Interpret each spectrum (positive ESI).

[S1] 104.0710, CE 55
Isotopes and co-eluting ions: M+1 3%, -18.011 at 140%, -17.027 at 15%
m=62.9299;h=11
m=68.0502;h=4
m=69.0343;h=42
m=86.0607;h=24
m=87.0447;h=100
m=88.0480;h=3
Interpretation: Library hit: gamma-Aminobutyric acid; C4H9NO2; [M+H]+; NCCCC(=O)O. Alternative with the same formula: 3-aminoisobutanoic acid (CC(CN)C(=O)O). Class: Organic acids and derivatives > Carboxylic acids and derivatives. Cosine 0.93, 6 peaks. RT = 506 s.
Fragment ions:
  m/z 87.0447 C4H7O2+ loss of NH3
  m/z 86.0607 C4H8NO+ loss of H2O
  m/z 69.0343 C4H5O+ loss of H2O + NH3
  m/z 68.0502 C4H6N+ loss of 2 H2O

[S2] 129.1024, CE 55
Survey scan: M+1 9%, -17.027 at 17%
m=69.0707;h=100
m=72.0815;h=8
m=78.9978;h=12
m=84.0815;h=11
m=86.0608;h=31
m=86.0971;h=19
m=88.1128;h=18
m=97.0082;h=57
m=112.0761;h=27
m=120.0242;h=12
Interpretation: Ion formula C6H13N2O+; adduct and structure open. May be an in-source fragment. Estimated probability 1.00. RT = 506 s.
Fragment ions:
  m/z 112.0761 C6H10NO+ loss of NH3
  m/z 86.0971 C5H12N+ loss of HNCO
  m/z 86.0608 C4H8NO+ loss of C2H5N
  m/z 84.0815 C5H10N+ loss of CH3NO
  m/z 72.0815 C4H10N+ loss of C2H3NO
  m/z 69.0707 C5H9+ loss of CH4N2O

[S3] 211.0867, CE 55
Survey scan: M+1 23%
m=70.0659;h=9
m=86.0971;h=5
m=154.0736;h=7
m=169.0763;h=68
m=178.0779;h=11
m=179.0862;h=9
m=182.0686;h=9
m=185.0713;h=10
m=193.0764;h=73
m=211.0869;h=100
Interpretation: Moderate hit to 1-acetyl beta carboline, CC(=O)c1nccc2c1[nH]c1ccccc12; C13H10N2O as [M+H]+. The formula is firmer than the structure. Compound class: Alkaloids and derivatives / Harmala alkaloids. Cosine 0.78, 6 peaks. RT = 507 s.
Fragment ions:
  m/z 211.0869 C13H11N2O+ (precursor)
  m/z 193.0764 C13H9N2+ loss of H2O
  m/z 185.0713 C11H9N2O+ loss of C2H2
  m/z 169.0763 C11H9N2+ loss of C2H2O

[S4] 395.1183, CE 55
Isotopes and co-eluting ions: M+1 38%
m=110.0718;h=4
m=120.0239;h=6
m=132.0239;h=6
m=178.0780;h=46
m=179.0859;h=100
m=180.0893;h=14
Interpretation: No confident match or formula. RT = 508 s

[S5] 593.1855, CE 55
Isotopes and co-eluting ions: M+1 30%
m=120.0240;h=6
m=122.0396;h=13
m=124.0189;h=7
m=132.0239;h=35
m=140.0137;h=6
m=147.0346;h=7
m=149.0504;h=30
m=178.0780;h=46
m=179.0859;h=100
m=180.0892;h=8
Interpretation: Unknown. RT = 509 s

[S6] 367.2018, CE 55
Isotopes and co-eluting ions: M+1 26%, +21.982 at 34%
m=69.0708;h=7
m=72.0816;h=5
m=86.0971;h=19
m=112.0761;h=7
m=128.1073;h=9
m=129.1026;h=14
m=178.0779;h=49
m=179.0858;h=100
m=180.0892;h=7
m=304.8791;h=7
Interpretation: Likely formula C22H26N2O3 ([M+H]+, ion C22H27N2O3+). Likely class: Fluorenes. Estimated probability 0.99. RT = 510 s.
Possible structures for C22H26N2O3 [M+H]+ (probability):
  CC(=O)NCCCCCNC(=O)OCC1c2ccccc2-c2ccccc21 (in silico), p=22%
  something else, p=78%
Fragment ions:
  m/z 179.0858 C14H11+ loss of C8H16N2O3
  m/z 178.0779 C14H10+•
  m/z 129.1026 C6H13N2O+
  m/z 128.1073 C7H14NO+
  m/z 112.0761 C6H10NO+
  m/z 86.0971 C5H12N+
  m/z 72.0816 C4H10N+
  m/z 69.0708 C5H9+

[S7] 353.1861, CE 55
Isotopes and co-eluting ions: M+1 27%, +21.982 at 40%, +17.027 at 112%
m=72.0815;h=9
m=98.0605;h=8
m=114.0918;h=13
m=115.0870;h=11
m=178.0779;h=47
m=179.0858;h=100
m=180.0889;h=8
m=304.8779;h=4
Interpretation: Likely formula C21H24N2O3 ([M+H]+, ion C21H25N2O3+). Likely class: Fluorenes. Estimated probability 0.97. RT = 511 s.
Possible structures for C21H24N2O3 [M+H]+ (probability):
  CC(=O)NCCCCNC(=O)OCC1c2ccccc2-c2ccccc21 (in silico), p=22%
  something else, p=78%
Fragment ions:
  m/z 179.0858 C14H11+ loss of C7H14N2O3
  m/z 178.0779 C14H10+•
  m/z 115.0870 C5H11N2O+
  m/z 114.0918 C6H12NO+
  m/z 98.0605 C5H8NO+
  m/z 72.0815 C4H10N+

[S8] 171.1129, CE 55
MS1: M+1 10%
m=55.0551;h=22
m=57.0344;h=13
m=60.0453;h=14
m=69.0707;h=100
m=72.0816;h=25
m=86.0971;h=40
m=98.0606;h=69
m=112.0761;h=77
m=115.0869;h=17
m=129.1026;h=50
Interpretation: Likely formula C8H14N2O2 ([M+H]+, ion C8H15N2O2+). Estimated probability 0.84. RT = 512 s.
Fragment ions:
  m/z 129.1026 C6H13N2O+ loss of C2H2O
  m/z 115.0869 C5H11N2O+ loss of C3H4O
  m/z 112.0761 C6H10NO+ loss of C2H5NO
  m/z 98.0606 C5H8NO+ loss of C3H7NO
  m/z 86.0971 C5H12N+ loss of C3H3NO2
  m/z 72.0816 C4H10N+ loss of C4H5NO2
  m/z 69.0707 C5H9+ loss of C3H6N2O2
  m/z 60.0453 C2H6NO+ loss of C6H9NO
  m/z 57.0344 C3H5O+ loss of C5H10N2O
  m/z 55.0551 C4H7+ loss of C4H8N2O2

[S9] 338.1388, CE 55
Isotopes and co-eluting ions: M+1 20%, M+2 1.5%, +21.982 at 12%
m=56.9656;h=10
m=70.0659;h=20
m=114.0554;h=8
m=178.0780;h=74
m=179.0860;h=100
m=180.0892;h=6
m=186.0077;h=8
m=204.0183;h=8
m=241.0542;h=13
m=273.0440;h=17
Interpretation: Ion formula C20H20NO4+; adduct and structure open. Likely class: Fluorenes. Estimated probability 1.00. RT = 514 s.
Fragment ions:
  m/z 179.0860 C14H11+ loss of C6H9NO4
  m/z 178.0780 C14H10+•
  m/z 114.0554 C5H8NO2+
  m/z 70.0659 C4H8N+

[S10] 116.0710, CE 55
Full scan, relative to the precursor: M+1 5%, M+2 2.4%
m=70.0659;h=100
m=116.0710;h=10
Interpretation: Ion formula C5H10NO2+; adduct and structure open. Likely class: Carboxylic acids and derivatives. Estimated probability 1.00. RT = 514 s.
Possible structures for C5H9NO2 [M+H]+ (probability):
  Proline, O=C(O)C1CCCN1, p=36%
  Allylglycine, C=CCC(N)C(=O)O, p=3%
  2-amino-3-methylbut-3-enoic acid, C=C(C)C(N)C(=O)O, p=3%
  something else, p=58%
Fragment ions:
  m/z 116.0710 C5H10NO2+ (precursor)
  m/z 70.0659 C4H8N+ loss of CH2O2

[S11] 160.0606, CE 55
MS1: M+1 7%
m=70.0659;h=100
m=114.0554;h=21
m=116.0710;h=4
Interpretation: Ion formula C6H10NO4+; adduct and structure open. Likely class: Carboxylic acids and derivatives. Estimated probability 1.00. RT = 514 s.
Fragment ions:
  m/z 114.0554 C5H8NO2+ loss of CH2O2
  m/z 70.0659 C4H8N+ loss of C2H2O4

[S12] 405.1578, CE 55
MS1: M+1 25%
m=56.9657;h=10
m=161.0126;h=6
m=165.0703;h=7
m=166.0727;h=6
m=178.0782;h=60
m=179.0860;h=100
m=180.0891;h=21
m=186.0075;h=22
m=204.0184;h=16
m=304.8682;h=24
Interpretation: Likely formula C22H26N2O3 ([M+K]+, ion C22H26KN2O3+). Likely class: Fluorenes. Another ion of the same compound would help confirm this. Estimated probability 0.92. RT = 514 s.
Fragment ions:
  m/z 204.0184 C9H9KO3+•
  m/z 179.0860 C14H11+
  m/z 178.0782 C14H10+•
  m/z 165.0703 C13H9+
  m/z 161.0126 C6H6KN2O+

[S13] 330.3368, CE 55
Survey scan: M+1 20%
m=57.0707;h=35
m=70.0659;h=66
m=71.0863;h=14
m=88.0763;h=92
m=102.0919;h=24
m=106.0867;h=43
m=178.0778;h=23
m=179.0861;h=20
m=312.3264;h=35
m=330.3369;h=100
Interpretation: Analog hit: Lauryldiethanolamine | CCCCCCCCCCCCN(CCO)CCO | [M+H]+ | delta +56.0626 | +C4H8. (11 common, 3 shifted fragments) So [M+H]+ of C20H43NO2. Suggests C4H8 more (longer chain). Treat the relationship as a lead only. RT = 517 s.
Fragment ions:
  m/z 330.3369 C20H44NO2+ (precursor)
  m/z 106.0867 C4H12NO2+
  m/z 102.0919 C5H12NO+
  m/z 88.0763 C4H10NO+
  m/z 71.0863 C5H11+
  m/z 70.0659 C4H8N+
  m/z 57.0707 C4H9+

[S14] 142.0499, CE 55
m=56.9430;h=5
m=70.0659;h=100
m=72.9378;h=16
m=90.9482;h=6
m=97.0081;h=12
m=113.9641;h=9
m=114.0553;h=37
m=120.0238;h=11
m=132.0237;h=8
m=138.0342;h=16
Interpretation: Ion formula C6H8NO3+; adduct and structure open. Estimated probability 0.99. RT = 520 s.
Possible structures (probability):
  pyrrolidine-1,2-dicarboxylic acid, O=C(O)C1CCCN1C(=O)O as [M+H-H2O]+, p=19%
  5,6,7,7a-tetrahydropyrrolo[1,2-c][1,3]oxazole-1,3-dione, O=C1OC(=O)N2CCCC12 as [M+H]+, p=5%
  something else, p=76%
Fragment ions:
  m/z 114.0553 C5H8NO2+ loss of CO
  m/z 70.0659 C4H8N+ loss of C2O3

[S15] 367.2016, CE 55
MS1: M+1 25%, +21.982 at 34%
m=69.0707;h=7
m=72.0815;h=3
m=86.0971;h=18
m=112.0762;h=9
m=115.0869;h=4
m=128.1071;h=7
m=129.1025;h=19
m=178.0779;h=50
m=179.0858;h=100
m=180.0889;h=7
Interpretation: Likely formula C22H26N2O3 ([M+H]+, ion C22H27N2O3+). Likely class: Fluorenes. Estimated probability 0.99. RT = 521 s.
Possible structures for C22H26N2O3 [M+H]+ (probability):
  CC(=O)NCCCCCNC(=O)OCC1c2ccccc2-c2ccccc21 (in silico), p=22%
  something else, p=78%
Fragment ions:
  m/z 179.0858 C14H11+ loss of C8H16N2O3
  m/z 178.0779 C14H10+•
  m/z 129.1025 C6H13N2O+
  m/z 128.1071 C7H14NO+
  m/z 112.0762 C6H10NO+
  m/z 86.0971 C5H12N+
  m/z 69.0707 C5H9+

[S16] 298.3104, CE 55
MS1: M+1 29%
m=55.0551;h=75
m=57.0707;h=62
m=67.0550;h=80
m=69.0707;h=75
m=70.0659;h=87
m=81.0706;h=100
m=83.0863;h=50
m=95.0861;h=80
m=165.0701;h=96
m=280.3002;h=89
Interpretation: Likely formula C19H39NO ([M+H]+, ion C19H40NO+). Estimated probability 0.93. RT = 521 s.
Fragment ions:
  m/z 95.0861 C7H11+
  m/z 83.0863 C6H11+
  m/z 81.0706 C6H9+
  m/z 70.0659 C4H8N+
  m/z 69.0707 C5H9+
  m/z 67.0550 C5H7+
  m/z 57.0707 C4H9+
  m/z 55.0551 C4H7+

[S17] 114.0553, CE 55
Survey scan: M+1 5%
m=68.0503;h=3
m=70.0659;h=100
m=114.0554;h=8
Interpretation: Ion formula C5H8NO2+; adduct and structure open. May be an in-source fragment. Estimated probability 1.00. RT = 522 s.
Fragment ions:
  m/z 114.0554 C5H8NO2+ (precursor)
  m/z 70.0659 C4H8N+ loss of CO2

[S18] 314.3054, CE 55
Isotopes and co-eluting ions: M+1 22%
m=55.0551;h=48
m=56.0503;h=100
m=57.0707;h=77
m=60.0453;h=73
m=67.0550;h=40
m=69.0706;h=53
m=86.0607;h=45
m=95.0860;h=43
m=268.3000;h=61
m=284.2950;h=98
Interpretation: Ion formula C19H40NO2+; adduct and structure open. Estimated probability 1.00. RT = 522 s.
Fragment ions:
  m/z 95.0860 C7H11+
  m/z 86.0607 C4H8NO+
  m/z 69.0706 C5H9+
  m/z 67.0550 C5H7+
  m/z 60.0453 C2H6NO+
  m/z 57.0707 C4H9+
  m/z 56.0503 C3H6N+
  m/z 55.0551 C4H7+

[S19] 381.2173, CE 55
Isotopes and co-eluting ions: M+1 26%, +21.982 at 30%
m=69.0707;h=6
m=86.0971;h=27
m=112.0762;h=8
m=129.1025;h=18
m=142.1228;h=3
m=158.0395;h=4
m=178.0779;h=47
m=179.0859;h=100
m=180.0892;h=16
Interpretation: Likely formula C23H28N2O3 ([M+H]+, ion C23H29N2O3+). Likely class: Fluorenes. Estimated probability 0.94. RT = 522 s.
Possible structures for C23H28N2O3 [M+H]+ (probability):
  CCC(=O)NCCCCCNC(=O)OCC1c2ccccc2-c2ccccc21 (in silico), p=21%
  something else, p=79%
Fragment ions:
  m/z 179.0859 C14H11+
  m/z 178.0779 C14H10+•
  m/z 129.1025 C6H13N2O+
  m/z 112.0762 C6H10NO+
  m/z 86.0971 C5H12N+
  m/z 69.0707 C5H9+

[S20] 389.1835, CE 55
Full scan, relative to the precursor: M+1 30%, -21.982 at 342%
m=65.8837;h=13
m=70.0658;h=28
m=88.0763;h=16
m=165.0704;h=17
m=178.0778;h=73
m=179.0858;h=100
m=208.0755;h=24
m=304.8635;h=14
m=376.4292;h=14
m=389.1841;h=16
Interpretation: Likely formula C22H26N2O3 ([M+Na]+, ion C22H26N2NaO3+). Likely class: Fluorenes. Another ion of the same compound would help confirm this. Estimated probability 0.92. RT = 522 s.
Fragment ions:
  m/z 389.1841 C22H26N2NaO3+ (precursor)
  m/z 179.0858 C14H11+
  m/z 178.0778 C14H10+•
  m/z 165.0704 C13H9+
  m/z 88.0763 C4H10NO+
  m/z 70.0658 C4H8N+

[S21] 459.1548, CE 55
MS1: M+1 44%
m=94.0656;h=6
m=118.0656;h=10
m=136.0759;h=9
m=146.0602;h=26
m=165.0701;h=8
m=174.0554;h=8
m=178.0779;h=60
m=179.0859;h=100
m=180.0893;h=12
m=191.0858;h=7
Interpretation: Ion formula C26H23N2O6+; adduct and structure open. Estimated probability 0.93. RT = 523 s.
Fragment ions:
  m/z 191.0858 C15H11+
  m/z 179.0859 C14H11+
  m/z 178.0779 C14H10+•
  m/z 174.0554 C10H8NO2+
  m/z 165.0701 C13H9+
  m/z 146.0602 C9H8NO+
  m/z 136.0759 C8H10NO+
  m/z 118.0656 C8H8N+
  m/z 94.0656 C6H8N+

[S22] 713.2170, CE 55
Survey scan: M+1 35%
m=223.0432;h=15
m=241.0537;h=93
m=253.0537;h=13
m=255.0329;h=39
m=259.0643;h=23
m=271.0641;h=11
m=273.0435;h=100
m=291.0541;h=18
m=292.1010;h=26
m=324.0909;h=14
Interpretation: No annotation. RT = 528 s

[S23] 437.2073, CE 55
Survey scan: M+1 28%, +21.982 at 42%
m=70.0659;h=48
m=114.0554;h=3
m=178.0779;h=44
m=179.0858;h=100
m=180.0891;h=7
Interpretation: Likely formula C25H28N2O5 ([M+H]+, ion C25H29N2O5+). Estimated probability 0.98. RT = 528 s.
Possible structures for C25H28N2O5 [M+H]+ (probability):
  CC(C)C(NC(=O)OCC1c2ccccc2-c2ccccc21)C(=O)N1CCCC1C(=O)O, p=33%
  CC(C)C(NC(=O)C1CCCN1C(=O)OCC1c2ccccc2-c2ccccc21)C(=O)O, p=9%
  something else, p=58%
Fragment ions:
  m/z 179.0858 C14H11+
  m/z 178.0779 C14H10+•
  m/z 70.0659 C4H8N+

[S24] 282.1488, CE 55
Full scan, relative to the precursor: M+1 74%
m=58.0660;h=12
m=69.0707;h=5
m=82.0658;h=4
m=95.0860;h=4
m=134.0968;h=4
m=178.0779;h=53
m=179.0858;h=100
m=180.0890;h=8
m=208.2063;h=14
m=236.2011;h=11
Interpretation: Not annotated. RT = 528 s

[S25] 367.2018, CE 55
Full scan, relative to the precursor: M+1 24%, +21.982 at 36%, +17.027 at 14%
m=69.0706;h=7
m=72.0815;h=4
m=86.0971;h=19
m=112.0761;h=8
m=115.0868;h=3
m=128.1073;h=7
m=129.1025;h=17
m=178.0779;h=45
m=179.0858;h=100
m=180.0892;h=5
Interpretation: Likely formula C22H26N2O3 ([M+H]+, ion C22H27N2O3+). Likely class: Fluorenes. Estimated probability 0.99. RT = 531 s.
Possible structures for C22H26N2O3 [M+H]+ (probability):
  CC(=O)NCCCCCNC(=O)OCC1c2ccccc2-c2ccccc21 (in silico), p=22%
  something else, p=78%
Fragment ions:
  m/z 179.0858 C14H11+ loss of C8H16N2O3
  m/z 178.0779 C14H10+•
  m/z 129.1025 C6H13N2O+
  m/z 128.1073 C7H14NO+
  m/z 112.0761 C6H10NO+
  m/z 86.0971 C5H12N+
  m/z 69.0706 C5H9+

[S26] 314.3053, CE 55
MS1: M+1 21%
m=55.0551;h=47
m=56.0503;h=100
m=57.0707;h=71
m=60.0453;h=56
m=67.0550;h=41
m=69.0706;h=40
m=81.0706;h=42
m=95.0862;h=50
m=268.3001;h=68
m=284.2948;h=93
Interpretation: Ion formula C19H40NO2+; adduct and structure open. Estimated probability 1.00. RT = 532 s.
Fragment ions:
  m/z 95.0862 C7H11+
  m/z 81.0706 C6H9+
  m/z 69.0706 C5H9+
  m/z 67.0550 C5H7+
  m/z 60.0453 C2H6NO+
  m/z 57.0707 C4H9+
  m/z 56.0503 C3H6N+
  m/z 55.0551 C4H7+

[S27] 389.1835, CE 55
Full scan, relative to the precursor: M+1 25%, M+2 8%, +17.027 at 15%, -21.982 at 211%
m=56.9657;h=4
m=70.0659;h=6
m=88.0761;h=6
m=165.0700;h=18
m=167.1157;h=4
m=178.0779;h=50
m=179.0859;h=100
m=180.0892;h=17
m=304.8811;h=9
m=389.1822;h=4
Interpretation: Likely formula C22H26N2O3 ([M+Na]+, ion C22H26N2NaO3+). Likely class: Fluorenes. Another ion of the same compound would help confirm this. Estimated probability 0.92. RT = 533 s.
Fragment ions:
  m/z 389.1822 C22H26N2NaO3+ (precursor)
  m/z 179.0859 C14H11+
  m/z 178.0779 C14H10+•
  m/z 165.0700 C13H9+
  m/z 88.0761 C4H10NO+
  m/z 70.0659 C4H8N+

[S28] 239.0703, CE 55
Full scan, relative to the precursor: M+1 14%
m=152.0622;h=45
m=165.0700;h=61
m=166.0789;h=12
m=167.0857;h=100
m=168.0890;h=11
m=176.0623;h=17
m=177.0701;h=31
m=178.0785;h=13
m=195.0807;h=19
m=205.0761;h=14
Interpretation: Likely formula C15H10O3 ([M+H]+, ion C15H11O3+). Estimated probability 0.97. RT = 534 s.
Fragment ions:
  m/z 195.0807 C14H11O+ loss of CO2
  m/z 178.0785 C14H10+•
  m/z 177.0701 C14H9+ loss of CH2O3
  m/z 176.0623 C14H8+•
  m/z 167.0857 C13H11+ loss of C2O3
  m/z 166.0789 C13H10+•
  m/z 165.0700 C13H9+ loss of C2H2O3
  m/z 152.0622 C12H8+•

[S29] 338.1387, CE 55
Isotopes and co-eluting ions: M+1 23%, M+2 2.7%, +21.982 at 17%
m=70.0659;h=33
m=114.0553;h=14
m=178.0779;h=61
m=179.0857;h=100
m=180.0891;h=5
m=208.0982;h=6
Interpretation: Ion formula C20H20NO4+; adduct and structure open. Likely class: Fluorenes. Estimated probability 1.00. RT = 535 s.
Fragment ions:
  m/z 208.0982 C11H14NO3+ loss of C9H6O
  m/z 179.0857 C14H11+ loss of C6H9NO4
  m/z 178.0779 C14H10+•
  m/z 114.0553 C5H8NO2+
  m/z 70.0659 C4H8N+

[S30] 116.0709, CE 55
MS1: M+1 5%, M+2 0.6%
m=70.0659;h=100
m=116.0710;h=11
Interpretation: [M+H]+ of C5H9NO2: Proline, O=C(O)C1CCCN1. Likely class: Carboxylic acids and derivatives. Estimated probability 0.92. RT = 535 s.
Possible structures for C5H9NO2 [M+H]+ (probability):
  Proline, O=C(O)C1CCCN1, p=92%
  something else, p=8%
Fragment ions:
  m/z 116.0710 C5H10NO2+ (precursor)
  m/z 70.0659 C4H8N+ pyrrolinium (proline/pyrrolidine immonium)

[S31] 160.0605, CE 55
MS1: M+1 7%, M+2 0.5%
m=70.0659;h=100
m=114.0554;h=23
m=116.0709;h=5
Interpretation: Likely formula C6H9NO4 ([M+H]+, ion C6H10NO4+). Likely class: Carboxylic acids and derivatives. Estimated probability 0.98. RT = 535 s.
Possible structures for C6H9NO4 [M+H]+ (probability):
  pyrrolidine-1,2-dicarboxylic acid, O=C(O)C1CCCN1C(=O)O, p=43%
  O=COC(=O)OC1CCCN1 (in silico), p=3%
  something else, p=54%
Fragment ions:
  m/z 116.0709 C5H10NO2+ loss of CO2
  m/z 114.0554 C5H8NO2+ loss of CH2O2
  m/z 70.0659 C4H8N+ loss of C2H2O4

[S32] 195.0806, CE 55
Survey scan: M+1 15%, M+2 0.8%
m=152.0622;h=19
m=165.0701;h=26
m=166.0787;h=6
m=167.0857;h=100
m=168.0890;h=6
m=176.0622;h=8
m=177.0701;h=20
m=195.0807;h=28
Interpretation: Ion formula C14H11O+; adduct and structure open. Estimated probability 1.00. RT = 538 s.
Fragment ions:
  m/z 195.0807 C14H11O+ (precursor)
  m/z 177.0701 C14H9+ loss of H2O
  m/z 167.0857 C13H11+ loss of CO
  m/z 165.0701 C13H9+ loss of CH2O
  m/z 152.0622 C12H8+•

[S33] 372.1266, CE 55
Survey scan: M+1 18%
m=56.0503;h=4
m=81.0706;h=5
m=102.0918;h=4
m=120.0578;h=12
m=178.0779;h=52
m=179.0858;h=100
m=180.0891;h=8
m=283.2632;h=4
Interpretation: Ion formula C20H22NO4S+; adduct and structure open. Estimated probability 0.99. RT = 539 s.
Fragment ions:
  m/z 179.0858 C14H11+ loss of C6H11NO4S
  m/z 178.0779 C14H10+•
  m/z 120.0578 C8H8O+•
  m/z 81.0706 C6H9+
  m/z 56.0503 C3H6N+

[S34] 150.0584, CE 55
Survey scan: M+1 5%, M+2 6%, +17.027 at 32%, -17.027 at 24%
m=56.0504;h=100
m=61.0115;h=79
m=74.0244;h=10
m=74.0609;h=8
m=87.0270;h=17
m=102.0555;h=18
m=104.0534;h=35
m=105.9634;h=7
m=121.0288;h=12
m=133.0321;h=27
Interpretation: Neutral formula C5H11NO2S ([M+H]+); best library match Methionine, SMILES OC(=O)C(N)CCSC. Stereochemistry is not determined. (Carboxylic acids and derivatives). RT = 540 s.
Fragment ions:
  m/z 133.0321 C5H9O2S+ loss of NH3
  m/z 104.0534 C4H10NS+ loss of CH2O2
  m/z 102.0555 C4H8NO2+ loss of CH4S
  m/z 87.0270 C4H7S+ loss of CH5NO2
  m/z 74.0609 C3H8NO+ loss of C2H4OS
  m/z 74.0244 C2H4NO2+ loss of C3H8S
  m/z 61.0115 C2H5S+ loss of C3H7NO2
  m/z 56.0504 C3H6N+ loss of C2H6O2S

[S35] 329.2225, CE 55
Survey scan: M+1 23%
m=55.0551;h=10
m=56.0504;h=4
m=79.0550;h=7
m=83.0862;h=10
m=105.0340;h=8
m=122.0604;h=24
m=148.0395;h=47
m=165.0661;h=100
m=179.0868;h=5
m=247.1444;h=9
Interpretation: Likely formula C20H28N2O2 ([M+H]+, ion C20H29N2O2+). Likely class: Benzene and substituted derivatives. Estimated probability 0.98. RT = 541 s.
Possible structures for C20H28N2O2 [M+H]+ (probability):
  4-N,4-N-dicyclohexylbenzene-1,4-dicarboxamide, NC(=O)c1ccc(C(=O)N(C2CCCCC2)C2CCCCC2)cc1, p=9%
  3-N,3-N-dicyclohexylbenzene-1,3-dicarboxamide, NC(=O)c1cccc(C(=O)N(C2CCCCC2)C2CCCCC2)c1, p=9%
  something else, p=82%
Fragment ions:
  m/z 247.1444 C14H19N2O2+ loss of C6H10
  m/z 179.0868 C14H11+ loss of C6H18N2O2
  m/z 165.0661 C8H9N2O2+ loss of C12H20
  m/z 148.0395 C8H6NO2+ loss of C12H23N
  m/z 122.0604 C7H8NO+
  m/z 105.0340 C7H5O+
  m/z 83.0862 C6H11+
  m/z 79.0550 C6H7+
  m/z 56.0504 C3H6N+
  m/z 55.0551 C4H7+

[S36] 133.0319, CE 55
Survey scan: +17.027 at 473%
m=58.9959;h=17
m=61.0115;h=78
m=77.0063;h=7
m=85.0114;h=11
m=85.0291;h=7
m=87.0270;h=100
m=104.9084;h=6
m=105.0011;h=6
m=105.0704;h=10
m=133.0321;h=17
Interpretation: Likely formula C5H8O2S ([M+H]+, ion C5H9O2S+). Estimated probability 0.91. RT = 541 s.
Possible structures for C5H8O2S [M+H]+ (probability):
  3-methylsulfanyloxolan-2-one, CSC1CCOC1=O, p=42%
  something else, p=58%
Fragment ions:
  m/z 133.0321 C5H9O2S+ (precursor)
  m/z 105.0011 C3H5O2S+ loss of C2H4
  m/z 87.0270 C4H7S+ loss of CH2O2
  m/z 85.0291 C4H5O2+ loss of CH4S
  m/z 85.0114 C4H5S+ loss of CH4O2
  m/z 77.0063 C2H5OS+ loss of C3H4O
  m/z 61.0115 C2H5S+ loss of C3H4O2
  m/z 58.9959 C2H3S+ loss of C3H6O2

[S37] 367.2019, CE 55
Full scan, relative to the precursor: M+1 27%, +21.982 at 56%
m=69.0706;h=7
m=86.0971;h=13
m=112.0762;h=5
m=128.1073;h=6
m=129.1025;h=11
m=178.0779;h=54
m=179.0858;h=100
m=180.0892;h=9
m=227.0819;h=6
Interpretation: Likely formula C22H26N2O3 ([M+H]+, ion C22H27N2O3+). Likely class: Fluorenes. Estimated probability 0.98. RT = 542 s.
Possible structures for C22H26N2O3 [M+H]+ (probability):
  CC(=O)NCCCCCNC(=O)OCC1c2ccccc2-c2ccccc21 (in silico), p=22%
  something else, p=78%
Fragment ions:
  m/z 227.0819 C13H11N2O2+ loss of C9H16O
  m/z 179.0858 C14H11+ loss of C8H16N2O3
  m/z 178.0779 C14H10+•
  m/z 129.1025 C6H13N2O+
  m/z 128.1073 C7H14NO+
  m/z 112.0762 C6H10NO+
  m/z 86.0971 C5H12N+
  m/z 69.0706 C5H9+

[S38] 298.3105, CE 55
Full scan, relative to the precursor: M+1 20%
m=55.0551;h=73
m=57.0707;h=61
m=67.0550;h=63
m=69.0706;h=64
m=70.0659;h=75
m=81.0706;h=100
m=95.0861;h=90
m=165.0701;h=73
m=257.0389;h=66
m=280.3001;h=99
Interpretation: Likely formula C19H39NO ([M+H]+, ion C19H40NO+). Estimated probability 0.92. RT = 542 s.
Fragment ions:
  m/z 95.0861 C7H11+
  m/z 81.0706 C6H9+
  m/z 70.0659 C4H8N+
  m/z 69.0706 C5H9+
  m/z 67.0550 C5H7+
  m/z 57.0707 C4H9+
  m/z 55.0551 C4H7+

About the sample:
Sample origin: Bacteroides fragilis
Mass spectrometer: Thermo Q-Exactive HF
Preparation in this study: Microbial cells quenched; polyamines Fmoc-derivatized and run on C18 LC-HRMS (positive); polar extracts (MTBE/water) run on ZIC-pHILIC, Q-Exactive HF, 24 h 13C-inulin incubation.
Method: Fmoc-derivatization-LC-HRMS
Treatment: 13C-labelled inulin tracer
Time: 24 h
Material: microbial cells
Strain: ATCC 25285
Title: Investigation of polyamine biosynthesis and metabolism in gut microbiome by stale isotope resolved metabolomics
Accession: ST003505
